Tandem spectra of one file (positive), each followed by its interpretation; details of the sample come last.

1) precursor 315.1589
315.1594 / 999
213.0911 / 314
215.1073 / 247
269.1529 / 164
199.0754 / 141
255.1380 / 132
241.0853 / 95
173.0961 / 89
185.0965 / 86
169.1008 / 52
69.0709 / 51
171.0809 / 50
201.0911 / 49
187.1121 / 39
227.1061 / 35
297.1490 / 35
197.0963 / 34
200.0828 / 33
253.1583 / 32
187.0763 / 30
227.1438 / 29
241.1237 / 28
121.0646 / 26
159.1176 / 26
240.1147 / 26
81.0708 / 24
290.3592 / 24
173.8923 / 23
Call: The ion is C19H23O4+. Confidence 0.99. CE 27.5.

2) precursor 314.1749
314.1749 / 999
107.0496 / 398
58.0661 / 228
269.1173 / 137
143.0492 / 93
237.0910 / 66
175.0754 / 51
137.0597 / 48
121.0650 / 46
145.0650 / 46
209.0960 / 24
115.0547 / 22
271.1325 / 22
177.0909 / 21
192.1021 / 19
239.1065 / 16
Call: Losses: C2H7N (dimethylamine or ethylamine) to 269.1173. Characteristic ions: 107.0496 hydroxybenzyl, 58.0661 dimethyliminium. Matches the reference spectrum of Lotusine. Formula C19H24NO3, ion [M]+, structure C1(Cc2ccc(O)cc2)c2cc(OC)c(O)cc2CC[N+]1(C)C. The spectrum does not separate it from Magnocurarine (COc1cc2c(cc1O)C(Cc1ccc(O)cc1)[N+](C)(C)CC2). CE 27.5.

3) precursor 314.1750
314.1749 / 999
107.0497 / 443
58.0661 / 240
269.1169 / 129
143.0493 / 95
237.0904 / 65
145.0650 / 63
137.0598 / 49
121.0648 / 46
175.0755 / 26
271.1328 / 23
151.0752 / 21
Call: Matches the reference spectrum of Lotusine. Formula C19H24NO3, ion [M]+, structure COc1cc2c(cc1O)CC[N+](C)(C)C2Cc1ccc(O)cc1. Could also be Magnocurarine (COc1cc2c(cc1O)C(Cc1ccc(O)cc1)[N+](C)(C)CC2). Class: Organoheterocyclic compounds > Isoquinolines and derivatives. CE 27.5.

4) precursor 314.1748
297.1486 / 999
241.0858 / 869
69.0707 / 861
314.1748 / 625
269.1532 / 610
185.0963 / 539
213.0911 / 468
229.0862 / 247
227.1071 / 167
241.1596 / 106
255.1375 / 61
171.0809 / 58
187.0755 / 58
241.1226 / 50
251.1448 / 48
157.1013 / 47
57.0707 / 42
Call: The ion is C19H24NO3+. Confidence 0.99. CE 27.5.

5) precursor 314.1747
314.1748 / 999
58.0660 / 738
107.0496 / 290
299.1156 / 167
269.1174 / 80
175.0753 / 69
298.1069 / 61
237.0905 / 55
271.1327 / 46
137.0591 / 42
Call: Peaks explained: 271.1327 C17H19O3+, 269.1174 C17H17O3+, 237.0905 C16H13O2+, 175.0753 C11H11O2+, 107.0496 C7H7O+, 58.0660 C3H8N+. [M]+ of C19H24NO3: Lotusine, COc1cc2c(cc1O)CC[N+](C)(C)C2Cc1ccc(O)cc1, or an isomer much like it. Likely class: Isoquinolines and derivatives. Confidence 0.90. CE 27.5.
Structure candidates, most likely first: Lotusine, COc1cc2c(cc1O)CC[N+](C)(C)C2Cc1ccc(O)cc1 as [M]+ (0.26); Magnocurarine, COc1cc2c(cc1O)C(Cc1ccc([O-])cc1)[N+](C)(C)CC2 as [M]+ (0.12); Oblongine, COc1ccc2c(c1O)C(Cc1ccc(O)cc1)[N+](C)(C)CC2 as [M]+ (0.08); none of these (0.54)

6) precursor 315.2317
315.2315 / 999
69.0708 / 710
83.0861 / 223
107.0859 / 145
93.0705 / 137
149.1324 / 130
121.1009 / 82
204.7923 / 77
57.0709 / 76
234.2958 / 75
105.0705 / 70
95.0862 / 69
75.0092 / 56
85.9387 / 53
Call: The ion is C21H31O2+. Confidence 1.00. CE 27.5.

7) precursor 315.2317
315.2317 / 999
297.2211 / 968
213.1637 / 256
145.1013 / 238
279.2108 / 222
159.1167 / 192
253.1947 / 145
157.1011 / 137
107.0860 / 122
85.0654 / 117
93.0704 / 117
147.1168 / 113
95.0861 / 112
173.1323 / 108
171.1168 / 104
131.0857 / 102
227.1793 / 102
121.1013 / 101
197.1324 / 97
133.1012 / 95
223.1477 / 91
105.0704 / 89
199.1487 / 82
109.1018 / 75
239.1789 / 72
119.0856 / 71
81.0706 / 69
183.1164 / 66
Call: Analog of pregnenolone (CC(=O)C1CCC2C3CC=C4CC(O)CCC4(C)C3CCC12C); mass difference -2.0157, -H2. Likely C21H30O2, observed as [M+H]+. Probably two fewer hydrogens (one more ring or double bond); the site is not known. The link is tentative. CE 27.5.

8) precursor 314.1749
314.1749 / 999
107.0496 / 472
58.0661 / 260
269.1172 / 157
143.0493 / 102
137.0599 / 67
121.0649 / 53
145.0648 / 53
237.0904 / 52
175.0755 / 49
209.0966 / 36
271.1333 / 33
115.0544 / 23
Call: Neutral losses: C2H7N (dimethylamine or ethylamine) to 269.1172. Marker ions: 107.0496 hydroxybenzyl, 58.0661 dimethyliminium. [M]+ of Lotusine (C19H24NO3); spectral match. c1(CC2c3cc(OC)c(O)cc3CC[N+]2(C)C)ccc(O)cc1 Ambiguous: Magnocurarine (COc1cc2c(cc1O)C(Cc1ccc(O)cc1)[N+](C)(C)CC2) fits too. Belongs to Isoquinolines and derivatives. CE 27.5.

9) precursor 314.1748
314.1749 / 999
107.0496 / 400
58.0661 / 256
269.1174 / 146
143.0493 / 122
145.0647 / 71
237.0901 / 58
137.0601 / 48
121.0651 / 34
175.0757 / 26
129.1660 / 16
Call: Peaks explained: 269.1174 C17H17O3+, 107.0496 C7H7O+, 58.0661 C3H8N+. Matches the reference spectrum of Lotusine. Formula C19H24NO3, ion [M]+, structure COc1cc2c(cc1O)CC[N+](C)(C)C2Cc1ccc(O)cc1. Could also be Magnocurarine (COc1cc2c(cc1O)C(Cc1ccc(O)cc1)[N+](C)(C)CC2). CE 27.5.

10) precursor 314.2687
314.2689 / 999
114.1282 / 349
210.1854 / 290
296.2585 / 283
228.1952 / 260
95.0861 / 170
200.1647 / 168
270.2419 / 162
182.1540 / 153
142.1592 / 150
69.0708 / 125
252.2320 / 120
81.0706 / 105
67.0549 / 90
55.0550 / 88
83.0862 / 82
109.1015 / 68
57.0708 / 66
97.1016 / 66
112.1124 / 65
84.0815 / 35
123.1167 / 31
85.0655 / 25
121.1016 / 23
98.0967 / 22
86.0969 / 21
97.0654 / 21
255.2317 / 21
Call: Fragment formulas: 210.1854 C13H24NO+, 114.1282 C7H16N+. The ion is C18H36NO3+. Confidence 0.96. CE 27.5.

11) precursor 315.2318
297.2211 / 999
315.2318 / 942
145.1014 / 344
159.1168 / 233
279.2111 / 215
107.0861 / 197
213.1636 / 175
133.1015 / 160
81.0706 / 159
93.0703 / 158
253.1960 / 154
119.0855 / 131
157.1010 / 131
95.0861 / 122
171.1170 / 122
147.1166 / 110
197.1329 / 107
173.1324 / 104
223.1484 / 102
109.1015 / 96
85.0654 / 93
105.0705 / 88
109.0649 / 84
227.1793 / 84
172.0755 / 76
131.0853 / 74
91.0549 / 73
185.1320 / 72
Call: Main product ions: 297.2211 C21H29O+, 159.1168 C12H15+, 145.1014 C11H13+. The ion is C21H31O2+. Likely class: Steroids and steroid derivatives. Confidence 1.00. CE 27.5.
Structure candidates for C21H30O2 [M+H]+, most likely first: CC(=O)C1CCC2=C3CC=C4CC(O)CCC4(C)C3CCC21C (0.24); none of these (0.76)

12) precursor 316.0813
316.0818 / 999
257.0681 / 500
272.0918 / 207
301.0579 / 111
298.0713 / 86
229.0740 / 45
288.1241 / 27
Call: Likely formula C16H13NO6 ([M+H]+, ion C16H14NO6+). Confidence 0.96. CE 27.5.

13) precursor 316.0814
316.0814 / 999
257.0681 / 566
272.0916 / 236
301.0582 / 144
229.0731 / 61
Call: Likely formula C16H13NO6 ([M+H]+, ion C16H14NO6+). Confidence 0.96. CE 27.5.

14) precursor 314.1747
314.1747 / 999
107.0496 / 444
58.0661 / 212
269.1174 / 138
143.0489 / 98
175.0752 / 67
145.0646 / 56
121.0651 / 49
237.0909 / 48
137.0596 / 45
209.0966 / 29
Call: Assigned ions: 269.1174 C17H17O3+, 175.0752 C11H11O2+, 145.0646 C10H9O+, 143.0489 C10H7O+, 107.0496 C7H7O+, 58.0661 C3H8N+. [M]+ of Lotusine (C19H24NO3); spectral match. c1(OC)cc2c(cc1O)CC[N+](C)(C)C2Cc1ccc(O)cc1 Alternative with the same formula: Magnocurarine (COc1cc2c(cc1O)C(Cc1ccc(O)cc1)[N+](C)(C)CC2). (Organoheterocyclic compounds > Isoquinolines and derivatives). CE 27.5.

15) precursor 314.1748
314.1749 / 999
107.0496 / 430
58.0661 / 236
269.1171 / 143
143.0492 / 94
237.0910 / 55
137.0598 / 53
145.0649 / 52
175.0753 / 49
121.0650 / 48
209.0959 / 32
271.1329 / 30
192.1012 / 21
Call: Level 2: Lotusine | C19H24NO3 | [M]+ | C(c1ccc(O)cc1)C1c2cc(OC)c(O)cc2CC[N+]1(C)C The spectrum does not separate it from Magnocurarine (COc1cc2c(cc1O)C(Cc1ccc(O)cc1)[N+](C)(C)CC2). CE 27.5.

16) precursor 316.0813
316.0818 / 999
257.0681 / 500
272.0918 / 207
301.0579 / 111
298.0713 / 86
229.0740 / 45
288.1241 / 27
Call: Likely formula C16H13NO6 ([M+H]+, ion C16H14NO6+). Confidence 0.96. CE 27.5.

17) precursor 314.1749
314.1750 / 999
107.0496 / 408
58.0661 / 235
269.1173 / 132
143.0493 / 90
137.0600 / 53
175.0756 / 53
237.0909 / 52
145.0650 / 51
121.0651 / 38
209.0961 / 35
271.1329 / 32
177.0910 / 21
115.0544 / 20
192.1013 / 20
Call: Fragment formulas: 269.1173 C17H17O3+, 107.0496 C7H7O+, 58.0661 C3H8N+. C19H24NO3, seen as [M]+. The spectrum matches Lotusine, COc1cc2c(cc1O)CC[N+](C)(C)C2Cc1ccc(O)cc1 (MSI level 2). The spectrum does not separate it from Magnocurarine (COc1cc2c(cc1O)C(Cc1ccc(O)cc1)[N+](C)(C)CC2). (Organoheterocyclic compounds > Isoquinolines and derivatives). CE 27.5.

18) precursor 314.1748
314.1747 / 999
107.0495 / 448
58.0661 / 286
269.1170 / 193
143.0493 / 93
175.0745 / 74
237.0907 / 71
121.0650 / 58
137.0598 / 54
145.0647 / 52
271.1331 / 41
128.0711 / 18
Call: [M]+ of Lotusine (C19H24NO3); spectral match. COc1cc2c(cc1O)CC[N+](C)(C)C2Cc1ccc(O)cc1 Could also be Magnocurarine (COc1cc2c(cc1O)C(Cc1ccc(O)cc1)[N+](C)(C)CC2). Class: Organoheterocyclic compounds / Isoquinolines and derivatives. CE 27.5.

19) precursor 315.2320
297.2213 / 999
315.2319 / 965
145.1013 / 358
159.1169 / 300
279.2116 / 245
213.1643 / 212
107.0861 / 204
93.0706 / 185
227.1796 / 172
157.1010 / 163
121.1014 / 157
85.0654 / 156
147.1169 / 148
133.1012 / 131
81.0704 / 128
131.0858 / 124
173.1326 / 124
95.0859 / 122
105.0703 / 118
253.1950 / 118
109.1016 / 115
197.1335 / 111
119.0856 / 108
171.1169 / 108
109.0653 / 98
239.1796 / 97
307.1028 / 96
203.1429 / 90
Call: Fragments: 297.2213 C21H29O+, 279.2116 C21H27+, 159.1169 C12H15+, 145.1013 C11H13+. The ion is C21H31O2+. Likely class: Steroids and steroid derivatives. Confidence 1.00. CE 27.5.
Structure candidates for C21H30O2 [M+H]+, most likely first: CC(=O)C1CCC2=C3CC=C4CC(O)CCC4(C)C3CCC21C (0.24); none of these (0.76)

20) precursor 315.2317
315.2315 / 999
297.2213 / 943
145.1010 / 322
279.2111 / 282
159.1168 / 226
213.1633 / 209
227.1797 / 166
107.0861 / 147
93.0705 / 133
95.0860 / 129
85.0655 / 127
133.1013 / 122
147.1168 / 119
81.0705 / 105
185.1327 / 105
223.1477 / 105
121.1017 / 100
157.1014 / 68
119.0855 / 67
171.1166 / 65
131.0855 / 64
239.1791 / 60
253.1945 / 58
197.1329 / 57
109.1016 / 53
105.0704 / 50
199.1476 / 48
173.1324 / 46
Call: Assigned ions: 297.2213 C21H29O+, 145.1010 C11H13+. The ion is C21H31O2+. Likely class: Steroids and steroid derivatives. Confidence 1.00. CE 27.5.
Structure candidates for C21H30O2 [M+H]+, most likely first: CC(=O)C1CCC2=C3CC=C4CC(O)CCC4(C)C3CCC21C (0.24); none of these (0.76)

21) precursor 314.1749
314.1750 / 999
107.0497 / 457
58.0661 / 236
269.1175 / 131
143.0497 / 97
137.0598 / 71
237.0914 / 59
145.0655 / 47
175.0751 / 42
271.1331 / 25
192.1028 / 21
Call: [M]+ of Lotusine (C19H24NO3); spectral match. COc1cc2c(cc1O)CC[N+](C)(C)C2Cc1ccc(O)cc1 Ambiguous: Magnocurarine (COc1cc2c(cc1O)C(Cc1ccc(O)cc1)[N+](C)(C)CC2) fits too. Belongs to Isoquinolines and derivatives. CE 27.5.

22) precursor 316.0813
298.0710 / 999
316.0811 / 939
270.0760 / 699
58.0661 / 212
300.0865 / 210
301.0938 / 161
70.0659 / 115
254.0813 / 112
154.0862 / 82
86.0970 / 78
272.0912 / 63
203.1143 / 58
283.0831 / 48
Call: Likely formula C16H13NO6 ([M+H]+, ion C16H14NO6+). Confidence 0.86. CE 27.5.

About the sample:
Study organism: Coptis chinensis
Acquired on: Q Exactive
Data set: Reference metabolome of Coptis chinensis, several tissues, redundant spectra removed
